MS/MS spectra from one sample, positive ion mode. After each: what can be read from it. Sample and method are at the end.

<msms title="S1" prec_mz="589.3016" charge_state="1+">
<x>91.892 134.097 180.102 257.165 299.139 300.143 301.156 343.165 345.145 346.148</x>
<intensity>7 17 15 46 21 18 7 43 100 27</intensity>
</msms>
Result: Likely formula C33H40N4O6 ([M+H]+, ion C33H41N4O6+). tR 4.1 min.
Peak formulas, by exact mass: 345.145 = C18H21N2O5+; 343.165 = C19H23N2O4+; 301.156 = C17H21N2O3+; 300.143 = C12H20N4O5+•; 299.139 = C17H19N2O3+; 257.165 = C16H21N2O+; 180.102 = C10H14NO2+; 134.097 = C9H12N+
Chance of each structure for C33H40N4O6 [M+H]+: C=CC1=C(C)C(=O)NC1Cc1[nH]c(Cc2[nH]c3c(c2C)C(=O)CC3=C2NC(C(=O)O)C(C)C2CCC(=O)O)c(CC)c1C: 33%; C=CC1=C(C)C(=O)NC1Cc1[nH]c(Cc2[nH]c3c(c2C)C(=O)CC3=C2NC(CC(=O)O)C(C)C2CC(=O)O)c(CC)c1C: 8%; CC=C1C(Cc2[nH]c(Cc3[nH]c(CC4=NC(=O)C(CC)=C4C)c(C)c3CCC(=O)O)c(CCC(=O)O)c2C)=NC(=O)C1C: 6%; not listed: 53%

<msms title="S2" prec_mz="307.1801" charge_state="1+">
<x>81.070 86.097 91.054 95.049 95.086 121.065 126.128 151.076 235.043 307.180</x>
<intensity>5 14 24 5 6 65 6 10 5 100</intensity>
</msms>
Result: Ion formula C20H23N2O+; adduct and structure open. tR 3.7 min.
Peak formulas, by exact mass: 307.180 = C20H23N2O+ precursor; 126.128 = C8H16N+; 121.065 = C8H9O+; 95.086 = C7H11+; 95.049 = C6H7O+; 91.054 = C7H7+; 86.097 = C5H12N+; 81.070 = C6H9+

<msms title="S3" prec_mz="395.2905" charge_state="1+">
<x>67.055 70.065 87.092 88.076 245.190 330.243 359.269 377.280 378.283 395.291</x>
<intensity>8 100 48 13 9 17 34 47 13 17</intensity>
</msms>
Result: Likely formula C22H38N2O4 ([M+H]+, ion C22H39N2O4+). tR 3.9 min.
Peak formulas, by exact mass: 395.291 = C22H39N2O4+ precursor; 377.280 = C22H37N2O3+ (H2O lost); 359.269 = C22H35N2O2+ (2 H2O lost); 330.243 = C21H32NO2+ (CH7NO2 lost); 245.190 = C17H25O+; 88.076 = C4H10NO+; 87.092 = C4H11N2+; 70.065 = C4H8N+; 67.055 = C5H7+

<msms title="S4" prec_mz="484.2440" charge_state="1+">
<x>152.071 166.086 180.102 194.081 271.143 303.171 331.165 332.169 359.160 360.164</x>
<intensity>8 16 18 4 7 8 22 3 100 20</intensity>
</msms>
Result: Likely formula C26H33N3O6 ([M+H]+, ion C26H34N3O6+). tR 3.7 min.
Peak formulas, by exact mass: 359.160 = C19H23N2O5+; 331.165 = C18H23N2O4+; 303.171 = C17H23N2O3+; 271.143 = C16H19N2O2+; 194.081 = C10H12NO3+; 180.102 = C10H14NO2+; 166.086 = C9H12NO2+; 152.071 = C8H10NO2+

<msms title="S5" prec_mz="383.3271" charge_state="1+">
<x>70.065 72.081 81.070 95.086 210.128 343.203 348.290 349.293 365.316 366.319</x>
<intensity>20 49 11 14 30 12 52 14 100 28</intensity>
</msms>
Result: Likely formula C22H42N2O3 ([M+H]+, ion C22H43N2O3+). tR 4.0 min.
Peak formulas, by exact mass: 365.316 = C22H41N2O2+ (H2O lost); 348.290 = C22H38NO2+ (H2O + NH3 lost); 95.086 = C7H11+; 81.070 = C6H9+; 72.081 = C4H10N+; 70.065 = C4H8N+

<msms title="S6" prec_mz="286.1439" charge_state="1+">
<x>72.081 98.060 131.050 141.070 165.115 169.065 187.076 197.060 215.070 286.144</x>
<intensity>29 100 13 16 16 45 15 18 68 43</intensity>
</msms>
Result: Likely formula C17H19NO3 ([M+H]+, ion C17H20NO3+). tR 3.7 min.
Peak formulas, by exact mass: 286.144 = C17H20NO3+ precursor; 215.070 = C13H11O3+ (C4H9N lost); 197.060 = C13H9O2+ (C4H11NO lost); 187.076 = C12H11O2+ (C5H9NO lost); 169.065 = C12H9O+; 165.115 = C10H15NO+•; 141.070 = C11H9+; 131.050 = C9H7O+; 98.060 = C5H8NO+; 72.081 = C4H10N+
Chance of each structure for C17H19NO3 [M+H]+: O=C(C=CC=CC=Cc1ccc(O)c(O)c1)N1CCCC1 (in silico): 17%; not listed: 83%

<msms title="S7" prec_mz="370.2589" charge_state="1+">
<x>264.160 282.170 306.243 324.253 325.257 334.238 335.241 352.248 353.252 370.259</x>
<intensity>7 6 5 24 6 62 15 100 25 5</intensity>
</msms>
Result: Ion formula C20H36NO5+; adduct and structure open. tR 3.8 min.
Peak formulas, by exact mass: 370.259 = C20H36NO5+ precursor; 352.248 = C20H34NO4+ (H2O lost); 334.238 = C20H32NO3+ (2 H2O lost); 324.253 = C19H34NO3+ (CH2O2 lost); 306.243 = C19H32NO2+ (CH2O2 + H2O lost); 282.170 = C15H24NO4+ (C5H12O lost)

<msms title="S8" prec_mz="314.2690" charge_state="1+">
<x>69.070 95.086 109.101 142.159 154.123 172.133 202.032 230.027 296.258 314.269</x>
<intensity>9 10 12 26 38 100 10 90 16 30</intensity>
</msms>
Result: Ion formula C18H36NO3+; adduct and structure open. tR 4.0 min.
Peak formulas, by exact mass: 314.269 = C18H36NO3+ precursor; 296.258 = C18H34NO2+ (H2O lost); 172.133 = C9H18NO2+; 154.123 = C9H16NO+; 142.159 = C9H20N+; 109.101 = C8H13+; 95.086 = C7H11+; 69.070 = C5H9+

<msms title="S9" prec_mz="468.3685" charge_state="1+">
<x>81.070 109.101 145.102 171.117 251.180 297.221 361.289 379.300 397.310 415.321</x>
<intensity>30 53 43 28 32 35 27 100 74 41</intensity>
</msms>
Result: Likely formula C27H46O5 ([M+NH4]+, ion C27H50NO5+). Likely class: Steroids and steroid derivatives. tR 4.1 min.
Peak formulas, by exact mass: 415.321 = C27H43O3+ (2 H2O + NH3 lost); 397.310 = C27H41O2+ (H9NO3 lost); 379.300 = C27H39O+ (H11NO4 lost); 251.180 = C19H23+; 171.117 = C13H15+; 145.102 = C11H13+; 109.101 = C8H13+; 81.070 = C6H9+

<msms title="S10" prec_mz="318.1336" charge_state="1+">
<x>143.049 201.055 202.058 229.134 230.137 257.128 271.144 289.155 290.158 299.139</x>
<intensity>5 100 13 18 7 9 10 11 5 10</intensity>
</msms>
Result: Ion formula C17H20NO5+; adduct and structure open. tR 3.8 min.
Peak formulas, by exact mass: 201.055 = C12H9O3+; 143.049 = C10H7O+

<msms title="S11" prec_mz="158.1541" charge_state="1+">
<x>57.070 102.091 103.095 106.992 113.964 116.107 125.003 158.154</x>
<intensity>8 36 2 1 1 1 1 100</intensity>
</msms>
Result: Likely formula C9H19NO ([M+H]+, ion C9H20NO+). tR 4.1 min.
Peak formulas, by exact mass: 158.154 = C9H20NO+ precursor; 102.091 = C5H12NO+ (C4H8 lost); 57.070 = C4H9+

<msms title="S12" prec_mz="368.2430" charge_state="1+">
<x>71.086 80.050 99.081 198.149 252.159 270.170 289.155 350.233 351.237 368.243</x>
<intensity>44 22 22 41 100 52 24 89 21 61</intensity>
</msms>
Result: Ion formula probably C20H34NO5+. tR 4.2 min.
Peak formulas, by exact mass: 368.243 = C20H34NO5+ precursor; 350.233 = C20H32NO4+ (H2O lost); 270.170 = C14H24NO4+ (C6H10O lost); 252.159 = C14H22NO3+; 198.149 = C11H20NO2+; 99.081 = C6H11O+; 80.050 = C5H6N+; 71.086 = C5H11+

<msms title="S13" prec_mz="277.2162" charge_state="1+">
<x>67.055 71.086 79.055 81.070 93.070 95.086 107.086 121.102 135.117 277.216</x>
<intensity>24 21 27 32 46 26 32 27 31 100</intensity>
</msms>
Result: Ion formula C18H29O2+; adduct and structure open. tR 3.9 min.
Peak formulas, by exact mass: 277.216 = C18H29O2+ precursor; 135.117 = C10H15+; 121.102 = C9H13+; 107.086 = C8H11+; 95.086 = C7H11+; 93.070 = C7H9+; 81.070 = C6H9+; 79.055 = C6H7+; 71.086 = C5H11+; 67.055 = C5H7+

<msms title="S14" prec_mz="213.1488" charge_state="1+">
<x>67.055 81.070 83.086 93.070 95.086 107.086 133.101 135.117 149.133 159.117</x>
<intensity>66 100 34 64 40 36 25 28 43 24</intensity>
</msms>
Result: Ion formula C12H21O3+; adduct and structure open. tR 3.9 min.
Peak formulas, by exact mass: 159.117 = C12H15+ (3 H2O lost); 149.133 = C11H17+ (CH2O2 + H2O lost); 135.117 = C10H15+ (C2H6O3 lost); 133.101 = C10H13+ (C2H8O3 lost); 107.086 = C8H11+; 95.086 = C7H11+; 93.070 = C7H9+; 83.086 = C6H11+; 81.070 = C6H9+; 67.055 = C5H7+

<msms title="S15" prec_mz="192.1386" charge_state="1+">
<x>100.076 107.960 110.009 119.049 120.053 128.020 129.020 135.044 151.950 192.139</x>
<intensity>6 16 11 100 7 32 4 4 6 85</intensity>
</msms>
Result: Ion formula C12H18NO+; adduct and structure open. tR 4.0 min.
Peak formulas, by exact mass: 192.139 = C12H18NO+ precursor; 119.049 = C8H7O+ (C4H11N lost); 100.076 = C5H10NO+ (C7H8 lost)

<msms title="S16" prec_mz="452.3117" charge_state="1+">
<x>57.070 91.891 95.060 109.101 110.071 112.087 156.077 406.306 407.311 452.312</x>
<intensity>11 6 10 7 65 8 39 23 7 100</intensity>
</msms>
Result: Likely formula C24H41N3O5 ([M+H]+, ion C24H42N3O5+). tR 3.7 min.
Peak formulas, by exact mass: 452.312 = C24H42N3O5+ precursor; 406.306 = C23H40N3O3+ (CH2O2 lost); 156.077 = C6H10N3O2+; 112.087 = C5H10N3+; 110.071 = C5H8N3+; 109.101 = C8H13+; 95.060 = C5H7N2+; 57.070 = C4H9+
Chance of each structure for C24H41N3O5 [M+H]+: O=C(O)CCCCCCCCCCCCCCCCC(=O)NC(Cc1cnc[nH]1)C(=O)O (in silico): 12%; O=C(CCCCCCCC1OC1CCCCCCCCO)NC(Cc1cnc[nH]1)C(=O)O (in silico): 4%; not listed: 84%

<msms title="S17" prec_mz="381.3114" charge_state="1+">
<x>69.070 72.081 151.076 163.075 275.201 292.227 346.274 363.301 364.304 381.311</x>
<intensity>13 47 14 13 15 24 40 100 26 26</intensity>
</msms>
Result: Ion formula probably C22H41N2O3+. tR 4.1 min.
Peak formulas, by exact mass: 381.311 = C22H41N2O3+ precursor; 363.301 = C22H39N2O2+ (H2O lost); 346.274 = C22H36NO2+ (H2O + NH3 lost); 292.227 = C18H30NO2+ (C4H11NO lost); 163.075 = C10H11O2+; 151.076 = C9H11O2+; 72.081 = C4H10N+; 69.070 = C5H9+

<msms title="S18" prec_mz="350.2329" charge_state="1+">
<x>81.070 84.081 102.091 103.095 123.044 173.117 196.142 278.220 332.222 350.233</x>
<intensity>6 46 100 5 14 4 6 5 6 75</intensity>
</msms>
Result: Ion formula probably C20H32NO4+. tR 3.8 min.
Peak formulas, by exact mass: 350.233 = C20H32NO4+ precursor; 332.222 = C20H30NO3+ (H2O lost); 173.117 = C9H17O3+; 123.044 = C7H7O2+; 102.091 = C5H12NO+; 84.081 = C5H10N+; 81.070 = C6H9+

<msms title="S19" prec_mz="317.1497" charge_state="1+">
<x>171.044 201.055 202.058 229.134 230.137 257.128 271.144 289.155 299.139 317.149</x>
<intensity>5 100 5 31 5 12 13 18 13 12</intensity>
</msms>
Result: Likely formula C17H20N2O4 ([M+H]+, ion C17H21N2O4+). tR 3.8 min.
Peak formulas, by exact mass: 317.149 = C17H21N2O4+ precursor; 299.139 = C17H19N2O3+ (H2O lost); 289.155 = C16H21N2O3+ (CO lost); 271.144 = C16H19N2O2+ (CH2O2 lost); 257.128 = C15H17N2O2+ (C2H4O2 lost); 229.134 = C14H17N2O+ (C3H4O3 lost); 201.055 = C12H9O3+; 171.044 = C11H7O2+

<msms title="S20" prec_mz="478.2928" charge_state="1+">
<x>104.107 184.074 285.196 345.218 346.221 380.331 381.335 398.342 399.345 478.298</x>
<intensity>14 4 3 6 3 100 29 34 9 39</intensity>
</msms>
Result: No annotation. tR 3.7 min.

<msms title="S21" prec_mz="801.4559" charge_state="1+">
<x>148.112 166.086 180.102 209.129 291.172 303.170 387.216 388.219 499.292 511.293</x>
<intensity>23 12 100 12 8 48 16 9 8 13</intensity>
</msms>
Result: No confident match or formula. tR 3.9 min.

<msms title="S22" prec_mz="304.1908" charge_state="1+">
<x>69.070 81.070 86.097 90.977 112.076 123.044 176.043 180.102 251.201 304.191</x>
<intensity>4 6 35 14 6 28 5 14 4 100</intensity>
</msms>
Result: Ion formula C18H26NO3+; adduct and structure open. tR 4.1 min.
Peak formulas, by exact mass: 304.191 = C18H26NO3+ precursor; 180.102 = C10H14NO2+; 123.044 = C7H7O2+; 112.076 = C6H10NO+; 86.097 = C5H12N+; 81.070 = C6H9+; 69.070 = C5H9+

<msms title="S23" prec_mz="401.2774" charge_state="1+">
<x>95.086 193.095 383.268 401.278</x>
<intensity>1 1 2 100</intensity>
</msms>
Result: Ion formula C22H38N2NaO3+; adduct and structure open. tR 3.9 min.
Peak formulas, by exact mass: 401.278 = C22H38N2NaO3+ precursor; 383.268 = C22H36N2NaO2+ (H2O lost); 193.095 = C8H14N2NaO2+; 95.086 = C7H11+
Chance of each structure for C22H38N2O3 [M+Na]+: CC(=O)NC1CCC2(C)CCC(C(C)C(=O)NC3CCCC3)C(O)C2C1C: 19%; CC(=O)NC1CCC2(C)CCC(C(C)C(=O)N3CCCCC3)C(O)C2C1C: 12%; CC(C)NC(=O)C(C)C1CCC2(C)CCC(NC(=O)C3CC3)C(C)C2C1O: 10%; CC1(C)CC2(CC(C)(C)N1)OC1(C=CCC(O)CCCCCCC1)NC2=O (in silico): 9%; not listed: 50%

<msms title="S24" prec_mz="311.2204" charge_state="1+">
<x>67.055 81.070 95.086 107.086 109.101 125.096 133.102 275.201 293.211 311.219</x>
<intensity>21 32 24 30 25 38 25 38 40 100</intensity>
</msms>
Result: No confident match or formula. tR 4.0 min.

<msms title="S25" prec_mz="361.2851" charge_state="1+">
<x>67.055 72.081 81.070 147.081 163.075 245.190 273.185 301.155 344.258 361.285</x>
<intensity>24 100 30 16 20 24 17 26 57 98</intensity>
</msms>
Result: Ion formula C22H37N2O2+; adduct and structure open. tR 4.0 min.
Peak formulas, by exact mass: 361.285 = C22H37N2O2+ precursor; 344.258 = C22H34NO2+ (NH3 lost); 273.185 = C18H25O2+ (C4H12N2 lost); 245.190 = C17H25O+; 163.075 = C10H11O2+; 147.081 = C10H11O+; 81.070 = C6H9+; 72.081 = C4H10N+; 67.055 = C5H7+

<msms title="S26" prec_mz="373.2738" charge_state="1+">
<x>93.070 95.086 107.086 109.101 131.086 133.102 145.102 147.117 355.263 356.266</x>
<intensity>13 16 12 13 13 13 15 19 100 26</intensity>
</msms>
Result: Ion formula C24H37O3+; adduct and structure open. tR 3.8 min.
Peak formulas, by exact mass: 355.263 = C24H35O2+ (H2O lost); 147.117 = C11H15+; 145.102 = C11H13+; 133.102 = C10H13+; 131.086 = C10H11+; 109.101 = C8H13+; 107.086 = C8H11+; 95.086 = C7H11+; 93.070 = C7H9+

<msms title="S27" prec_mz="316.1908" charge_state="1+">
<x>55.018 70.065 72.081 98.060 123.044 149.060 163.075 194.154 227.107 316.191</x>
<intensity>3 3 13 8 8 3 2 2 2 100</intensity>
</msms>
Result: Ion formula C19H26NO3+; adduct and structure open. tR 4.2 min.
Peak formulas, by exact mass: 316.191 = C19H26NO3+ precursor; 227.107 = C15H15O2+ (C4H11NO lost); 194.154 = C12H20NO+; 163.075 = C10H11O2+; 149.060 = C9H9O2+; 123.044 = C7H7O2+; 98.060 = C5H8NO+; 72.081 = C4H10N+; 70.065 = C4H8N+; 55.018 = C3H3O+
Chance of each structure for C19H25NO3 [M+H]+: O=C(C=CC=CCCCCc1ccc(O)c(O)c1)N1CCCC1 (in silico): 18%; not listed: 82%

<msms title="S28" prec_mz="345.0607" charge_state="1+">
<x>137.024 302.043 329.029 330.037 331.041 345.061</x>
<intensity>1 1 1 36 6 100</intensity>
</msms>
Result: Ion formula C17H13O8+; adduct and structure open. Likely class: Flavonoids. tR 4.1 min.
Peak formulas, by exact mass: 345.061 = C17H13O8+ precursor; 330.037 = C16H10O8+•

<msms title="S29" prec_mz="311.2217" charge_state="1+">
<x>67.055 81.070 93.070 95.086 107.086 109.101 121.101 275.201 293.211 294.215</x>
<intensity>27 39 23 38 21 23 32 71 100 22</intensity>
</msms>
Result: Ion formula C18H31O4+; adduct and structure open. Likely class: Fatty Acyls. tR 3.8 min.
Peak formulas, by exact mass: 293.211 = C18H29O3+ (H2O lost); 275.201 = C18H27O2+ (2 H2O lost); 121.101 = C9H13+; 109.101 = C8H13+; 107.086 = C8H11+; 95.086 = C7H11+; 93.070 = C7H9+; 81.070 = C6H9+; 67.055 = C5H7+

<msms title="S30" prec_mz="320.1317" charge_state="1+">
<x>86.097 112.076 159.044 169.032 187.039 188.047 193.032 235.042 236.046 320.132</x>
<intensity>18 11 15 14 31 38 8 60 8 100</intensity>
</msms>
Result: Likely formula C17H21NO3S ([M+H]+, ion C17H22NO3S+). tR 4.1 min.
Peak formulas, by exact mass: 320.132 = C17H22NO3S+ precursor; 235.042 = C12H11O3S+ (C5H11N lost); 193.032 = C10H9O2S+; 188.047 = C11H8O3+•; 187.039 = C11H7O3+; 169.032 = C8H9O2S+; 159.044 = C10H7O2+; 112.076 = C6H10NO+; 86.097 = C5H12N+

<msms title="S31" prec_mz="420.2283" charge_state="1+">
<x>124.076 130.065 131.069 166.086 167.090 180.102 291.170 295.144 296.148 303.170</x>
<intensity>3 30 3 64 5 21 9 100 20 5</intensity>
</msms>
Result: Ion formula probably C25H30N3O3+. tR 4.2 min.
Peak formulas, by exact mass: 303.170 = C17H23N2O3+; 295.144 = C18H19N2O2+; 291.170 = C16H23N2O3+; 180.102 = C10H14NO2+; 166.086 = C9H12NO2+; 130.065 = C9H8N+

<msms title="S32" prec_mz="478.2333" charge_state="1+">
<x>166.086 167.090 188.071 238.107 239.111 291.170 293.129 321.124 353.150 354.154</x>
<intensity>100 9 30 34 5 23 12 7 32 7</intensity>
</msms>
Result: No confident match or formula. tR 4.1 min.

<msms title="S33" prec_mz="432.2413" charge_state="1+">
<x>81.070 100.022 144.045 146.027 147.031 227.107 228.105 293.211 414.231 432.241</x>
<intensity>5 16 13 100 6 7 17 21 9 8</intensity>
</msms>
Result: Likely formula C21H37NO6S ([M+H]+, ion C21H38NO6S+). tR 3.8 min.
Peak formulas, by exact mass: 432.241 = C21H38NO6S+ precursor; 414.231 = C21H36NO5S+ (H2O lost); 293.211 = C18H29O3+; 228.105 = C11H18NO2S+; 227.107 = C15H15O2+; 146.027 = C5H8NO2S+; 144.045 = C9H6NO+; 100.022 = C4H6NS+; 81.070 = C6H9+

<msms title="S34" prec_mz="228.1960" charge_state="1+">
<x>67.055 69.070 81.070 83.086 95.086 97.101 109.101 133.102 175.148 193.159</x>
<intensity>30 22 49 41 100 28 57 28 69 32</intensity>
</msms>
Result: Ion formula C13H26NO2+; adduct and structure open. Likely class: Fatty Acyls. tR 4.1 min.
Peak formulas, by exact mass: 193.159 = C13H21O+ (H2O + NH3 lost); 175.148 = C13H19+ (2 H2O + NH3 lost); 133.102 = C10H13+ (C3H13NO2 lost); 109.101 = C8H13+; 97.101 = C7H13+; 95.086 = C7H11+; 83.086 = C6H11+; 81.070 = C6H9+; 69.070 = C5H9+; 67.055 = C5H7+

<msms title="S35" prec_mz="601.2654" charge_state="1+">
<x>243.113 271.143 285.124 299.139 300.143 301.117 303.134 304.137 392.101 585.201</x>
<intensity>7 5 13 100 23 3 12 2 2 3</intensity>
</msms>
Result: Ion formula C33H37N4O7+; adduct and structure open. tR 4.2 min.
Peak formulas, by exact mass: 303.134 = C16H19N2O4+; 299.139 = C17H19N2O3+; 285.124 = C16H17N2O3+; 271.143 = C16H19N2O2+; 243.113 = C14H15N2O2+

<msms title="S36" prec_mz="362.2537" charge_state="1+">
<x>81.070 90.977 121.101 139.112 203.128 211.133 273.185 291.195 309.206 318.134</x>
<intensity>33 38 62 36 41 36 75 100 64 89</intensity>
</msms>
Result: Likely formula C18H32O6 ([M+NH4]+, ion C18H36NO6+). tR 3.7 min.
Peak formulas, by exact mass: 309.206 = C18H29O4+ (2 H2O + NH3 lost); 291.195 = C18H27O3+ (H9NO3 lost); 273.185 = C18H25O2+ (H11NO4 lost); 203.128 = C10H19O4+; 139.112 = C9H15O+; 121.101 = C9H13+; 81.070 = C6H9+

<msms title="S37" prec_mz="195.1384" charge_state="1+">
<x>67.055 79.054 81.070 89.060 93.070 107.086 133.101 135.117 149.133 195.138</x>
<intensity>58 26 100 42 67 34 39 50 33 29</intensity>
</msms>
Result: Ion formula C12H19O2+; adduct and structure open. tR 3.9 min.
Peak formulas, by exact mass: 195.138 = C12H19O2+ precursor; 149.133 = C11H17+ (CH2O2 lost); 135.117 = C10H15+ (C2H4O2 lost); 133.101 = C10H13+ (C2H6O2 lost); 107.086 = C8H11+ (C4H8O2 lost); 93.070 = C7H9+; 81.070 = C6H9+; 79.054 = C6H7+; 67.055 = C5H7+

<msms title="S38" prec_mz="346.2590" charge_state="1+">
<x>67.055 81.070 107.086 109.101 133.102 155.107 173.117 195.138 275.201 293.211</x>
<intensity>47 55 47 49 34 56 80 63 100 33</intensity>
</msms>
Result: Likely formula C18H32O5 ([M+NH4]+, ion C18H36NO5+). tR 3.7 min.
Peak formulas, by exact mass: 293.211 = C18H29O3+ (2 H2O + NH3 lost); 275.201 = C18H27O2+ (H9NO3 lost); 173.117 = C9H17O3+; 155.107 = C9H15O2+; 133.102 = C10H13+; 109.101 = C8H13+; 107.086 = C8H11+; 81.070 = C6H9+; 67.055 = C5H7+

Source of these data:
Source: Homo sapiens
Acquired on: Q Exactive
Preparation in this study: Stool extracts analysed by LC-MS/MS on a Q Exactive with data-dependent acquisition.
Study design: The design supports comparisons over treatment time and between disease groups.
Sample metadata: time: week 14; material: feces; clinical group: ulcerative colitis
Dataset: Untargeted Metabolomics Samples UCSD
Keywords: untargeted metabolomics, LCMS
